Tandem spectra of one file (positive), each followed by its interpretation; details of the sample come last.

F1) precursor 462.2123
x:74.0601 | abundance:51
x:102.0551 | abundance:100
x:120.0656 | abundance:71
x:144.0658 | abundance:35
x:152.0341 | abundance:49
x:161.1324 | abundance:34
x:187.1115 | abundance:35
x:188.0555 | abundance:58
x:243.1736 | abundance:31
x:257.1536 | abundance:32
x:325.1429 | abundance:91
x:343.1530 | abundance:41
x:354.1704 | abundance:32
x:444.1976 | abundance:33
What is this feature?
Composition C24H32NO8+; not identified further. Retention 239 s.
Fragment ions: 74.0601 C3H8NO+; 102.0551 C4H8NO2+; 120.0656 C4H10NO3+; 144.0658 C6H10NO3+; 152.0341 C7H6NO3+; 187.1115 C13H15O+; 188.0555 C7H10NO5+; 243.1736 C17H23O+; 257.1536 C17H21O2+; 325.1429 C20H21O4+ (C4H11NO4 lost); 343.1530 C20H23O5+ (C4H9NO3 lost); 354.1704 C21H24NO4+ (C3H8O4 lost)

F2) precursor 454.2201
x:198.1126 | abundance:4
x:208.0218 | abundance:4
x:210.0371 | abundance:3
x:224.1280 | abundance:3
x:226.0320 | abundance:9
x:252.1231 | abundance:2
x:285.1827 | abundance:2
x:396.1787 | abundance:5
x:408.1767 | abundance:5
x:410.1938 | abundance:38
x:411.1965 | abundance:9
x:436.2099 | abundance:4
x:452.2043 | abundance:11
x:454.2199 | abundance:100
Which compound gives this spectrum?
Ion C24H33NNaO6+, likely [M+Na]+ of C24H33NO6; structure open. Retention 241 s.
Fragment ions: 198.1126 C10H16NO3+; 208.0218 C7H7NNaO5+; 210.0371 C7H9NNaO5+; 224.1280 C12H18NO3+; 226.0320 C7H9NNaO6+; 252.1231 C13H18NO4+; 285.1827 C17H26NaO2+ (C7H7NO4 lost); 396.1787 C21H27NNaO5+ (C3H6O lost); 410.1938 C22H29NNaO5+ (C2H4O lost); 436.2099 C24H31NNaO5+ (H2O lost); 454.2199 C24H33NNaO6+ precursor

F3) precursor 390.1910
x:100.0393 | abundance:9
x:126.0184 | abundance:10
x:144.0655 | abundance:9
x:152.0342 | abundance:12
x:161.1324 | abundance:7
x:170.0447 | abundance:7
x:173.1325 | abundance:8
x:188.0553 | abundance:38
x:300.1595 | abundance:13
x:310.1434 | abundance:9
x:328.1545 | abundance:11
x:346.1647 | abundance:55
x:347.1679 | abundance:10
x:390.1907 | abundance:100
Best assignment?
Ion C21H28NO6+, likely [M+H]+ of C21H27NO6; structure open. Retention 241 s.
Fragment ions: 100.0393 C4H6NO2+; 126.0184 C5H4NO3+; 144.0655 C6H10NO3+; 152.0342 C7H6NO3+; 170.0447 C7H8NO4+; 188.0553 C7H10NO5+; 300.1595 C18H22NO3+ (C3H6O3 lost); 310.1434 C19H20NO3+ (C2H8O3 lost); 328.1545 C19H22NO4+ (C2H6O2 lost); 346.1647 C19H24NO5+ (C2H4O lost); 390.1907 C21H28NO6+ precursor

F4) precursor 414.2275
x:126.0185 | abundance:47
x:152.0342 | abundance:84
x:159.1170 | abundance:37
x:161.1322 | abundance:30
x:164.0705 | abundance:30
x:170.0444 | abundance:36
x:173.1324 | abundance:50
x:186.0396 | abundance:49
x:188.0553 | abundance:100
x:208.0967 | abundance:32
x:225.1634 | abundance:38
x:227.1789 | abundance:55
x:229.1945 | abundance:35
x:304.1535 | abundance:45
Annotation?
Ion C24H32NO5+, likely [M+H]+ of C24H31NO5; structure open. Retention 241 s.
Fragment ions: 126.0185 C5H4NO3+; 152.0342 C7H6NO3+; 164.0705 C9H10NO2+; 170.0444 C7H8NO4+; 186.0396 C7H8NO5+; 188.0553 C7H10NO5+; 208.0967 C11H14NO3+; 225.1634 C17H21+ (C7H11NO5 lost); 227.1789 C17H23+ (C7H9NO5 lost); 229.1945 C17H25+ (C7H7NO5 lost); 304.1535 C17H22NO4+ (C7H10O lost)

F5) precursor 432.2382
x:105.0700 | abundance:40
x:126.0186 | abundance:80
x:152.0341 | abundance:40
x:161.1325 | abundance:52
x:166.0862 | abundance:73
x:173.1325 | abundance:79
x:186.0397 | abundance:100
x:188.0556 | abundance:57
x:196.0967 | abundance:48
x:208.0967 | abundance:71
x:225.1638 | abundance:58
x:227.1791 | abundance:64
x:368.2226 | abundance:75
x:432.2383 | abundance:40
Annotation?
Ion C24H34NO6+, likely [M+H]+ of C24H33NO6; structure open. Retention 246 s.
Fragment ions: 105.0700 C8H9+; 126.0186 C5H4NO3+; 152.0341 C7H6NO3+; 166.0862 C9H12NO2+; 186.0397 C7H8NO5+; 188.0556 C7H10NO5+; 196.0967 C10H14NO3+; 208.0967 C11H14NO3+; 225.1638 C17H21+; 227.1791 C17H23+; 368.2226 C23H30NO3+ (CH2O2 + H2O lost); 432.2383 C24H34NO6+ precursor

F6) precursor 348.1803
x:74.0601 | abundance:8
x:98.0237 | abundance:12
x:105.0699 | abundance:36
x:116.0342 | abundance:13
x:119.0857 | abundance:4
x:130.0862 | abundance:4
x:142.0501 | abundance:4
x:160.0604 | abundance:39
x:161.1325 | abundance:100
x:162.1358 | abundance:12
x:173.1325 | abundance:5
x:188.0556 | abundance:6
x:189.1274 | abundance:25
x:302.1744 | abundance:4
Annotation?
Ion C19H26NO5+, likely [M+H]+ of C19H25NO5; structure open. Retention 248 s.
Fragment ions: 74.0601 C3H8NO+; 98.0237 C4H4NO2+; 105.0699 C8H9+; 116.0342 C4H6NO3+; 119.0857 C9H11+; 130.0862 C6H12NO2+; 142.0501 C6H8NO3+; 160.0604 C6H10NO4+ (C13H16O lost); 188.0556 C7H10NO5+ (C12H16 lost); 189.1274 C13H17O+ (C6H9NO4 lost); 302.1744 C18H24NO3+ (CH2O2 lost)

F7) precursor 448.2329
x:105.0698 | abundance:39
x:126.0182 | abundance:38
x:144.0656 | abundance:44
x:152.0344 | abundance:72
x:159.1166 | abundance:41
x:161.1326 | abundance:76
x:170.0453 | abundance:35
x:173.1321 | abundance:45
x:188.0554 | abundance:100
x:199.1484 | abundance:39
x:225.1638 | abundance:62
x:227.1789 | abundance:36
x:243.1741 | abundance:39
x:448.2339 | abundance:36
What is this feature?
Ion C24H34NO7+, likely [M+H]+ of C24H33NO7; structure open. Retention 248 s.
Fragment ions: 105.0698 C8H9+; 126.0182 C5H4NO3+; 144.0656 C6H10NO3+; 152.0344 C7H6NO3+; 170.0453 C7H8NO4+; 188.0554 C7H10NO5+; 199.1484 C15H19+; 225.1638 C17H21+; 227.1789 C17H23+; 243.1741 C17H23O+; 448.2339 C24H34NO7+ precursor

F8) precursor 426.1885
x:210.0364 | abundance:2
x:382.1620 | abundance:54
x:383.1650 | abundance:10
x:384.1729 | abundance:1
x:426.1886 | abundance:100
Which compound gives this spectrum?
Ion C22H29NNaO6+, likely [M+Na]+ of C22H29NO6; structure open. Retention 251 s.
Fragment ions: 382.1620 C20H25NNaO5+ (C2H4O lost); 426.1886 C22H29NNaO6+ precursor

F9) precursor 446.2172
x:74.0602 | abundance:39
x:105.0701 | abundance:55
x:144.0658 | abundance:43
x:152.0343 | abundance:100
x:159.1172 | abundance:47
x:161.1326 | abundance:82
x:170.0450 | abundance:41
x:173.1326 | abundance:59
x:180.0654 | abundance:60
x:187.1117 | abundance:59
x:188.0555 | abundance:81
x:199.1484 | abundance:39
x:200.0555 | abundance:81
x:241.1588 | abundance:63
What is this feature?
Composition C24H32NO7+; not identified further. Retention 251 s.
Fragment ions: 74.0602 C3H8NO+; 105.0701 C8H9+; 144.0658 C6H10NO3+; 152.0343 C7H6NO3+; 170.0450 C7H8NO4+; 180.0654 C9H10NO3+; 187.1117 C13H15O+; 188.0555 C7H10NO5+; 199.1484 C15H19+; 200.0555 C8H10NO5+; 241.1588 C17H21O+

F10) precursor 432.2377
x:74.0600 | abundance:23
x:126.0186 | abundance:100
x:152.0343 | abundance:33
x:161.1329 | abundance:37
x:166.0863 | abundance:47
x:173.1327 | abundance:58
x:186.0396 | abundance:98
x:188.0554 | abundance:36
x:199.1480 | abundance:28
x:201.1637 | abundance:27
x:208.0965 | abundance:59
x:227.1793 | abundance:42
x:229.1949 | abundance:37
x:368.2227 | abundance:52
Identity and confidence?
Ion C24H34NO6+, likely [M+H]+ of C24H33NO6; structure open. Retention 258 s.
Fragment ions: 74.0600 C3H8NO+; 126.0186 C5H4NO3+; 152.0343 C7H6NO3+; 166.0863 C9H12NO2+; 186.0396 C7H8NO5+; 188.0554 C7H10NO5+; 199.1480 C15H19+; 201.1637 C15H21+; 208.0965 C11H14NO3+; 227.1793 C17H23+; 229.1949 C17H25+; 368.2227 C23H30NO3+ (CH2O2 + H2O lost)

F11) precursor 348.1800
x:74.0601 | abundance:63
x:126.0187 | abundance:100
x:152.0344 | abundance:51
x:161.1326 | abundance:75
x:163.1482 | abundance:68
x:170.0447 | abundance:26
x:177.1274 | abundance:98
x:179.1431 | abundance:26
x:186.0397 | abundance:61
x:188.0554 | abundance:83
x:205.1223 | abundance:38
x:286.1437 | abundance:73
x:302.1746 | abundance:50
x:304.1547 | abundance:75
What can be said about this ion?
Ion C19H26NO5+, likely [M+H]+ of C19H25NO5; structure open. Retention 260 s.
Fragment ions: 74.0601 C3H8NO+; 126.0187 C5H4NO3+; 152.0344 C7H6NO3+ (C12H20O2 lost); 163.1482 C12H19+ (C7H7NO5 lost); 170.0447 C7H8NO4+ (C12H18O lost); 177.1274 C12H17O+ (C7H9NO4 lost); 179.1431 C12H19O+ (C7H7NO4 lost); 186.0397 C7H8NO5+ (C12H18 lost); 188.0554 C7H10NO5+ (C12H16 lost); 205.1223 C13H17O2+ (C6H9NO3 lost); 286.1437 C17H20NO3+ (C2H6O2 lost); 302.1746 C18H24NO3+ (CH2O2 lost); 304.1547 C17H22NO4+ (C2H4O lost)

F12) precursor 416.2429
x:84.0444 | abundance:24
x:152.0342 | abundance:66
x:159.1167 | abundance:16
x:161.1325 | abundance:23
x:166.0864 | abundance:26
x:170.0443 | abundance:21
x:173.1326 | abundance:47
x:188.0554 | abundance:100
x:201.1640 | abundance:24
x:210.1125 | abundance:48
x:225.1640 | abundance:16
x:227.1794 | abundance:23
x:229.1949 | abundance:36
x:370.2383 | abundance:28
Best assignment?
Composition C24H34NO5+; not identified further. Retention 265 s.
Fragment ions: 84.0444 C4H6NO+; 152.0342 C7H6NO3+; 166.0864 C9H12NO2+; 170.0443 C7H8NO4+; 188.0554 C7H10NO5+; 201.1640 C15H21+; 210.1125 C11H16NO3+; 225.1640 C17H21+ (C7H13NO5 lost); 227.1794 C17H23+ (C7H11NO5 lost); 229.1949 C17H25+ (C7H9NO5 lost); 370.2383 C23H32NO3+ (CH2O2 lost)

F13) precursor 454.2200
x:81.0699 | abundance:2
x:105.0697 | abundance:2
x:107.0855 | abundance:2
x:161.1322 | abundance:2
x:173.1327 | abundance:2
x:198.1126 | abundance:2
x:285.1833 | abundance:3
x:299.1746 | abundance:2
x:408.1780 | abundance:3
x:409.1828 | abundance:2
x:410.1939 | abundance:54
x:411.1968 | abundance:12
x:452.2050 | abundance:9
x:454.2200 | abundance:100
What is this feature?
Ion C24H33NNaO6+, likely [M+Na]+ of C24H33NO6; structure open. Retention 265 s.
Fragment ions: 285.1833 C17H26NaO2+ (C7H7NO4 lost); 408.1780 C22H27NNaO5+ (C2H6O lost); 410.1939 C22H29NNaO5+ (C2H4O lost); 454.2200 C24H33NNaO6+ precursor

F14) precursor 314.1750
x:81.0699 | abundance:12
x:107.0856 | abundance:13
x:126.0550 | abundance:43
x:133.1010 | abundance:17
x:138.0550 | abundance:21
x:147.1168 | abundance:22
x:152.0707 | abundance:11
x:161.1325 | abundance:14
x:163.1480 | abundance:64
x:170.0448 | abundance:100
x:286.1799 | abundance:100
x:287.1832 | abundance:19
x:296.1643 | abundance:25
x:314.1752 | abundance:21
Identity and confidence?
Composition C19H24NO3+; not identified further. Retention 268 s.
Fragment ions: 81.0699 C6H9+; 107.0856 C8H11+; 126.0550 C6H8NO2+ (C13H16O lost); 133.1010 C10H13+ (C9H11NO3 lost); 138.0550 C7H8NO2+ (C12H16O lost); 147.1168 C11H15+ (C8H9NO3 lost); 152.0707 C8H10NO2+ (C11H14O lost); 163.1480 C12H19+ (C7H5NO3 lost); 286.1799 C18H24NO2+ (CO lost); 296.1643 C19H22NO2+ (H2O lost); 314.1752 C19H24NO3+ precursor

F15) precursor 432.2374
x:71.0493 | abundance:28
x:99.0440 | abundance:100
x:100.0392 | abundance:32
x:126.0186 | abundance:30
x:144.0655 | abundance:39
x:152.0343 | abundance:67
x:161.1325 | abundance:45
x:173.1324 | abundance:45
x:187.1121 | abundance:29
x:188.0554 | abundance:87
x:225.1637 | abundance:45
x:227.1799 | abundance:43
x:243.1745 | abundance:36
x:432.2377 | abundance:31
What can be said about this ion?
Ion C24H34NO6+, likely [M+H]+ of C24H33NO6; structure open. Retention 270 s.
Fragment ions: 71.0493 C4H7O+; 99.0440 C5H7O2+; 100.0392 C4H6NO2+; 126.0186 C5H4NO3+; 144.0655 C6H10NO3+; 152.0343 C7H6NO3+; 187.1121 C13H15O+; 188.0554 C7H10NO5+; 225.1637 C17H21+; 227.1799 C17H23+; 243.1745 C17H23O+ (C7H11NO5 lost); 432.2377 C24H34NO6+ precursor

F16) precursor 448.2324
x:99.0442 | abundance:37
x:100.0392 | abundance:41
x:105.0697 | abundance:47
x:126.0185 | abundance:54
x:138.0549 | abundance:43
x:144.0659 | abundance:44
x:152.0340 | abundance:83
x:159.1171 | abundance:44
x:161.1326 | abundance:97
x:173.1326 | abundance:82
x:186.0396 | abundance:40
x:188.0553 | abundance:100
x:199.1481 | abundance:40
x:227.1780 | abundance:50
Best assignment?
Ion C24H34NO7+, likely [M+H]+ of C24H33NO7; structure open. Retention 275 s.
Fragment ions: 99.0442 C5H7O2+; 100.0392 C4H6NO2+; 105.0697 C8H9+; 126.0185 C5H4NO3+; 138.0549 C7H8NO2+; 144.0659 C6H10NO3+; 152.0340 C7H6NO3+; 186.0396 C7H8NO5+; 188.0553 C7H10NO5+; 199.1481 C15H19+

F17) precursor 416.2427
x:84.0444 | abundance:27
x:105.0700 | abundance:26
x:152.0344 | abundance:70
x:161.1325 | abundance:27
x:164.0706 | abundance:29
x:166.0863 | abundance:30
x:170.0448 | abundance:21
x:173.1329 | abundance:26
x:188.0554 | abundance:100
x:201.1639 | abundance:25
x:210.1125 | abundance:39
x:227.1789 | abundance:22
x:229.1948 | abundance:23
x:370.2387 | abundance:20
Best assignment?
Composition C24H34NO5+; not identified further. Retention 277 s.
Fragment ions: 84.0444 C4H6NO+; 105.0700 C8H9+; 152.0344 C7H6NO3+; 164.0706 C9H10NO2+; 166.0863 C9H12NO2+; 170.0448 C7H8NO4+; 188.0554 C7H10NO5+; 201.1639 C15H21+; 210.1125 C11H16NO3+; 227.1789 C17H23+ (C7H11NO5 lost); 229.1948 C17H25+ (C7H9NO5 lost); 370.2387 C23H32NO3+ (CH2O2 lost)

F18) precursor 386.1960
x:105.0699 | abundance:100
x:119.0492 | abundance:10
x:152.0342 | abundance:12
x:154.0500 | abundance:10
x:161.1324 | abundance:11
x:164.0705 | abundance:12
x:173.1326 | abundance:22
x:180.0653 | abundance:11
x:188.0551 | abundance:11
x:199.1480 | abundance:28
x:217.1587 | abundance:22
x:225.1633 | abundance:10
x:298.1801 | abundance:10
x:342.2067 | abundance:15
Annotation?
Composition C22H28NO5+; not identified further. Retention 280 s.
Fragment ions: 105.0699 C8H9+; 119.0492 C8H7O+; 152.0342 C7H6NO3+; 154.0500 C7H8NO3+; 164.0705 C9H10NO2+; 180.0653 C9H10NO3+; 188.0551 C7H10NO5+ (C15H18 lost); 199.1480 C15H19+ (C7H9NO5 lost); 217.1587 C15H21O+ (C7H7NO4 lost); 225.1633 C17H21+ (C5H7NO5 lost); 298.1801 C19H24NO2+ (C3H4O3 lost); 342.2067 C21H28NO3+ (CO2 lost)

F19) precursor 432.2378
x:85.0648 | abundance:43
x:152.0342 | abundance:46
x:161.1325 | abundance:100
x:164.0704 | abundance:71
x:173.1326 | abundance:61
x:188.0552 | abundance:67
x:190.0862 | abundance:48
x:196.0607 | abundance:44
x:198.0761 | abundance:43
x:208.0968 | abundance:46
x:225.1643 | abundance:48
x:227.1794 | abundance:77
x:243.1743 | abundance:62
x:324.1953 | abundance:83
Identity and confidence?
Ion C24H34NO6+, likely [M+H]+ of C24H33NO6; structure open. Retention 282 s.
Fragment ions: 85.0648 C5H9O+; 152.0342 C7H6NO3+; 164.0704 C9H10NO2+; 188.0552 C7H10NO5+; 190.0862 C11H12NO2+; 196.0607 C9H10NO4+; 198.0761 C9H12NO4+; 208.0968 C11H14NO3+; 225.1643 C17H21+; 227.1794 C17H23+; 243.1743 C17H23O+ (C7H11NO5 lost); 324.1953 C21H26NO2+ (C3H8O4 lost)

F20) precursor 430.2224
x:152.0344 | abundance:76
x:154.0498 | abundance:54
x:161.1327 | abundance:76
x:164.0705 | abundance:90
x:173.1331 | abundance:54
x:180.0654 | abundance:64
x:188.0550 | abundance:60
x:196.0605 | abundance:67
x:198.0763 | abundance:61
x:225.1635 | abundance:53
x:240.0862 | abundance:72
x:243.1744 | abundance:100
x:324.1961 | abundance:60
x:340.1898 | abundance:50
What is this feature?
Best ion formula, uncertain: C24H32NO6+. Retention 282 s.
Fragment ions: 152.0344 C7H6NO3+; 154.0498 C7H8NO3+; 164.0705 C9H10NO2+; 180.0654 C9H10NO3+; 188.0550 C7H10NO5+; 196.0605 C9H10NO4+; 198.0763 C9H12NO4+; 225.1635 C17H21+; 240.0862 C11H14NO5+ (C13H18O lost); 243.1744 C17H23O+ (C7H9NO5 lost); 324.1961 C21H26NO2+ (C3H6O4 lost); 340.1898 C21H26NO3+ (C3H6O3 lost)

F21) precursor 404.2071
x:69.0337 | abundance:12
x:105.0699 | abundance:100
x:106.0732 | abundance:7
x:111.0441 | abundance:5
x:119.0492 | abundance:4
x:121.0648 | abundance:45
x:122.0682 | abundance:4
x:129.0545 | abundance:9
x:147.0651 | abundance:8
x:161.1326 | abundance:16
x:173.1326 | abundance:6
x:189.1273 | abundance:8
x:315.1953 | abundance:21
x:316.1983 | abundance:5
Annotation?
Ion C22H30NO6+, likely [M+NH4]+ of C22H26O6; structure open. Retention 285 s.
Fragment ions: 69.0337 C4H5O+; 105.0699 C8H9+; 111.0441 C6H7O2+; 119.0492 C8H7O+; 121.0648 C8H9O+; 129.0545 C6H9O3+; 147.0651 C6H11O4+; 189.1273 C13H17O+; 315.1953 C20H27O3+ (C2H3NO3 lost)
Possible structures for C22H26O6 [M+NH4]+ (probability): Cc1ccc(C2OC3COC(c4ccc(C)cc4)OC3C(C(O)CO)O2)cc1, p=0.47; Cc1ccc(C2OCC(C(O)C(O)C3COC(c4ccc(C)cc4)O3)O2)cc1, p=0.09; Cc1ccccc1C1OC2COC(c3ccccc3C)OC2C(C(O)CO)O1, p=0.04; Cc1ccc(C2OCC(C3OC(c4ccc(C)cc4)OC3C(O)CO)O2)cc1, p=0.03; other, p=0.37

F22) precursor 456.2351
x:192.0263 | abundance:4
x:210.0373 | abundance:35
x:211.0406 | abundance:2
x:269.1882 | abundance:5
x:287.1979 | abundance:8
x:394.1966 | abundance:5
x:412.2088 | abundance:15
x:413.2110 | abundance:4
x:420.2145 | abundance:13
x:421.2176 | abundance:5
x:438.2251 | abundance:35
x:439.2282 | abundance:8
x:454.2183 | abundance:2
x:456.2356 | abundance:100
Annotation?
Ion C24H35NNaO6+, likely [M+Na]+ of C24H35NO6; structure open. Retention 292 s.
Fragment ions: 192.0263 C7H7NNaO4+; 210.0373 C7H9NNaO5+; 269.1882 C17H26NaO+ (C7H9NO5 lost); 287.1979 C17H28NaO2+ (C7H7NO4 lost); 412.2088 C22H31NNaO5+ (C2H4O lost); 438.2251 C24H33NNaO5+ (H2O lost); 456.2356 C24H35NNaO6+ precursor

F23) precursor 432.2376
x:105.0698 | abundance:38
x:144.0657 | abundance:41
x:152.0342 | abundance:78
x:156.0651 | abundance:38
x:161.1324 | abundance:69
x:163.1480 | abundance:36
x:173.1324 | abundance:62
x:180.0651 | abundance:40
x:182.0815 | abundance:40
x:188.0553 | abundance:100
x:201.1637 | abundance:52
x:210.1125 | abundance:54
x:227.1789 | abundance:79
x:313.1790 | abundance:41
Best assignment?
Ion C24H34NO6+, likely [M+H]+ of C24H33NO6; structure open. Retention 295 s.
Fragment ions: 105.0698 C8H9+; 144.0657 C6H10NO3+; 152.0342 C7H6NO3+; 156.0651 C7H10NO3+; 163.1480 C12H19+; 180.0651 C9H10NO3+; 182.0815 C9H12NO3+; 188.0553 C7H10NO5+; 201.1637 C15H21+; 210.1125 C11H16NO3+; 227.1789 C17H23+; 313.1790 C20H25O3+ (C4H9NO3 lost)

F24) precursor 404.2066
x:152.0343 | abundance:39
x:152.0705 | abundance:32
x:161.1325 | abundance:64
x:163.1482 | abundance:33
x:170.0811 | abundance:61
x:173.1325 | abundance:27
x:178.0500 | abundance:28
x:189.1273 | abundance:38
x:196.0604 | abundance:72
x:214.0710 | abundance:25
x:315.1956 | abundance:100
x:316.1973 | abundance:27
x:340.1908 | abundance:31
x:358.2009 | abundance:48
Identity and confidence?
Ion C22H30NO6+, likely [M+H]+ of C22H29NO6; structure open. Retention 299 s.
Fragment ions: 152.0343 C7H6NO3+; 152.0705 C8H10NO2+; 163.1482 C12H19+; 170.0811 C8H12NO3+; 178.0500 C9H8NO3+; 189.1273 C13H17O+; 196.0604 C9H10NO4+; 214.0710 C9H12NO5+ (C13H18O lost); 315.1956 C20H27O3+ (C2H3NO3 lost); 340.1908 C21H26NO3+ (CH2O2 + H2O lost); 358.2009 C21H28NO4+ (CH2O2 lost)

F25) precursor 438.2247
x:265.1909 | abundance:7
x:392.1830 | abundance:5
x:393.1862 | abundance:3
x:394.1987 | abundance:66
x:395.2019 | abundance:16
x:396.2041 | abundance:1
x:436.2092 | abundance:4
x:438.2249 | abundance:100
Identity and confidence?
Ion C24H33NNaO5+, likely [M+Na]+ of C24H33NO5; structure open. Retention 300 s.
Fragment ions: 392.1830 C22H27NNaO4+ (C2H6O lost); 394.1987 C22H29NNaO4+ (C2H4O lost); 438.2249 C24H33NNaO5+ precursor

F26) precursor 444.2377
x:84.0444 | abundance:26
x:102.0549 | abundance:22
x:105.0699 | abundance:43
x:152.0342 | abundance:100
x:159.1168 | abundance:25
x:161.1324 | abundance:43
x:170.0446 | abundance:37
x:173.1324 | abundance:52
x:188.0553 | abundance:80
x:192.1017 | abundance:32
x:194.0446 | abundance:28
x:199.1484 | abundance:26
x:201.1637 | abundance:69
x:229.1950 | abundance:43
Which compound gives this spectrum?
Ion C25H34NO6+, likely [M+H]+ of C25H33NO6; structure open. Retention 302 s.
Fragment ions: 84.0444 C4H6NO+; 102.0549 C4H8NO2+; 105.0699 C8H9+; 152.0342 C7H6NO3+; 170.0446 C7H8NO4+; 188.0553 C7H10NO5+; 192.1017 C11H14NO2+; 194.0446 C9H8NO4+; 199.1484 C15H19+; 201.1637 C15H21+; 229.1950 C17H25+

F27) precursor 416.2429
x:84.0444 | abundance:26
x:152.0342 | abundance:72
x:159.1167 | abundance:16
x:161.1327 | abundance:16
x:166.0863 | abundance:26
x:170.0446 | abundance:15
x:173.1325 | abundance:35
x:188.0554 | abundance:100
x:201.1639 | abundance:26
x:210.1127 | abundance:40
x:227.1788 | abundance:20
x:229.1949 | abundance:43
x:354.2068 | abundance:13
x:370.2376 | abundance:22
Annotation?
Ion C24H34NO5+, likely [M+H]+ of C24H33NO5; structure open. Retention 304 s.
Fragment ions: 84.0444 C4H6NO+; 152.0342 C7H6NO3+; 166.0863 C9H12NO2+; 170.0446 C7H8NO4+; 188.0554 C7H10NO5+; 201.1639 C15H21+; 210.1127 C11H16NO3+; 227.1788 C17H23+ (C7H11NO5 lost); 229.1949 C17H25+ (C7H9NO5 lost); 354.2068 C22H28NO3+ (C2H6O2 lost); 370.2376 C23H32NO3+ (CH2O2 lost)

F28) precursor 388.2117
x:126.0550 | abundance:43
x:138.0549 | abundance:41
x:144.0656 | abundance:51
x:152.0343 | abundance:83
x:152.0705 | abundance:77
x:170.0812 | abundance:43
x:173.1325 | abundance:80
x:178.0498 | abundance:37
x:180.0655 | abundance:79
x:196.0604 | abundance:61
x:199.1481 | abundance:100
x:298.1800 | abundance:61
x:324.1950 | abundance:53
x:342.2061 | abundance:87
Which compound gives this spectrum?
Composition C22H30NO5+; not identified further. Retention 307 s.
Fragment ions: 126.0550 C6H8NO2+; 138.0549 C7H8NO2+; 144.0656 C6H10NO3+; 152.0343 C7H6NO3+; 152.0705 C8H10NO2+; 170.0812 C8H12NO3+; 178.0498 C9H8NO3+; 180.0655 C9H10NO3+; 196.0604 C9H10NO4+ (C13H20O lost); 199.1481 C15H19+ (C7H11NO5 lost); 298.1800 C19H24NO2+ (C3H6O3 lost); 324.1950 C21H26NO2+ (CH2O2 + H2O lost); 342.2061 C21H28NO3+ (CH2O2 lost)

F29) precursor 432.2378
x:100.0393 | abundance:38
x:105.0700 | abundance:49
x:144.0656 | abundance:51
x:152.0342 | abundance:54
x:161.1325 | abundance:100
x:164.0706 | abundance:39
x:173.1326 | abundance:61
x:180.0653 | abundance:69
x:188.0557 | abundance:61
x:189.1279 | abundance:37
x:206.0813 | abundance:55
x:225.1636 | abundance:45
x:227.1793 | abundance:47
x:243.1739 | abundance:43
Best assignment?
Ion C24H34NO6+, likely [M+H]+ of C24H33NO6; structure open. Retention 307 s.
Fragment ions: 100.0393 C4H6NO2+; 105.0700 C8H9+; 144.0656 C6H10NO3+; 152.0342 C7H6NO3+; 164.0706 C9H10NO2+; 180.0653 C9H10NO3+; 188.0557 C7H10NO5+; 189.1279 C13H17O+; 206.0813 C11H12NO3+; 225.1636 C17H21+; 227.1793 C17H23+; 243.1739 C17H23O+ (C7H11NO5 lost)

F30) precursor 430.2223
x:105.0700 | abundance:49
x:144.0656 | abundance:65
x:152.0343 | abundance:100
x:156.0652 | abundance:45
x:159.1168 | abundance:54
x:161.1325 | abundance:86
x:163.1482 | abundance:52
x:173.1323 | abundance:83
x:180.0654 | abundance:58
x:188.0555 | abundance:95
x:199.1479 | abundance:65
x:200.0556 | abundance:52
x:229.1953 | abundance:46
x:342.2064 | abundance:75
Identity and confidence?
Ion C24H32NO6+, likely [M+H]+ of C24H31NO6; structure open. Retention 309 s.
Fragment ions: 105.0700 C8H9+; 144.0656 C6H10NO3+; 152.0343 C7H6NO3+; 156.0652 C7H10NO3+; 163.1482 C12H19+; 180.0654 C9H10NO3+; 188.0555 C7H10NO5+; 199.1479 C15H19+; 200.0556 C8H10NO5+; 229.1953 C17H25+; 342.2064 C21H28NO3+ (C3H4O3 lost)

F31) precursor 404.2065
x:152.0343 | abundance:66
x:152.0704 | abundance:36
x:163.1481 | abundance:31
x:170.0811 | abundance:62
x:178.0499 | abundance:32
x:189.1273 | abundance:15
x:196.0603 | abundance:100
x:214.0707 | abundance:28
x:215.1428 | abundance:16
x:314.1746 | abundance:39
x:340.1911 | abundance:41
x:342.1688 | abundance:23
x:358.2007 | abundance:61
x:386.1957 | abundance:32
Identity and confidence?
Ion C22H30NO6+, likely [M+H]+ of C22H29NO6; structure open. Retention 311 s.
Fragment ions: 152.0343 C7H6NO3+; 152.0704 C8H10NO2+; 163.1481 C12H19+; 170.0811 C8H12NO3+; 178.0499 C9H8NO3+; 189.1273 C13H17O+; 196.0603 C9H10NO4+; 214.0707 C9H12NO5+ (C13H18O lost); 215.1428 C15H19O+ (C7H11NO5 lost); 314.1746 C19H24NO3+ (C3H6O3 lost); 340.1911 C21H26NO3+ (CH2O2 + H2O lost); 358.2007 C21H28NO4+ (CH2O2 lost); 386.1957 C22H28NO5+ (H2O lost)

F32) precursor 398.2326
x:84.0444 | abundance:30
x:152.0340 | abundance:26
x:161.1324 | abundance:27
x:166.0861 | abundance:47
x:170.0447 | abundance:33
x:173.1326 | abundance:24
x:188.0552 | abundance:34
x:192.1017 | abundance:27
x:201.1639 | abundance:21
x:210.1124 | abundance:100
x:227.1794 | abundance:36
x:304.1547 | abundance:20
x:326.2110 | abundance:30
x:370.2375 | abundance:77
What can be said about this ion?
Composition C24H32NO4+; not identified further. Retention 314 s.
Fragment ions: 84.0444 C4H6NO+; 152.0340 C7H6NO3+; 166.0861 C9H12NO2+; 170.0447 C7H8NO4+; 192.1017 C11H14NO2+; 201.1639 C15H21+ (C9H11NO4 lost); 210.1124 C11H16NO3+ (C13H16O lost); 227.1794 C17H23+ (C7H9NO4 lost); 304.1547 C17H22NO4+ (C7H10 lost); 326.2110 C21H28NO2+ (C3H4O2 lost); 370.2375 C23H32NO3+ (CO lost)

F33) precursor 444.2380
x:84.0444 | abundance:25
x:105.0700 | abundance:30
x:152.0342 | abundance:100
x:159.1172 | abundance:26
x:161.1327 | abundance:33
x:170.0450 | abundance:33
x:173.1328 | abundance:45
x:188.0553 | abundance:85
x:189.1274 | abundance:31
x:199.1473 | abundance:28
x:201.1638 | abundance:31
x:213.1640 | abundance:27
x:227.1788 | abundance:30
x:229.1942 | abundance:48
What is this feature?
Ion C25H34NO6+, likely [M+H]+ of C25H33NO6; structure open. Retention 314 s.
Fragment ions: 84.0444 C4H6NO+; 105.0700 C8H9+; 152.0342 C7H6NO3+; 170.0450 C7H8NO4+; 188.0553 C7H10NO5+; 189.1274 C13H17O+; 199.1473 C15H19+; 201.1638 C15H21+; 213.1640 C16H21+; 227.1788 C17H23+; 229.1942 C17H25+

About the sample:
The study covers: Alternaria sp. CIGOM4, Penicillium echinulatum CONTIG4, Biatriospora sp. CIGOM2, Penicillium sp. CIGOM10
Acquired on: Q Exactive Plus
Material: fungal solid rice culture extract
Extract: methanol-chloroform 1:1, defatted with hexane
Project: SELECTED DEEP SEA SEDIMENT FUNGI CIGOM 20211012
Accession: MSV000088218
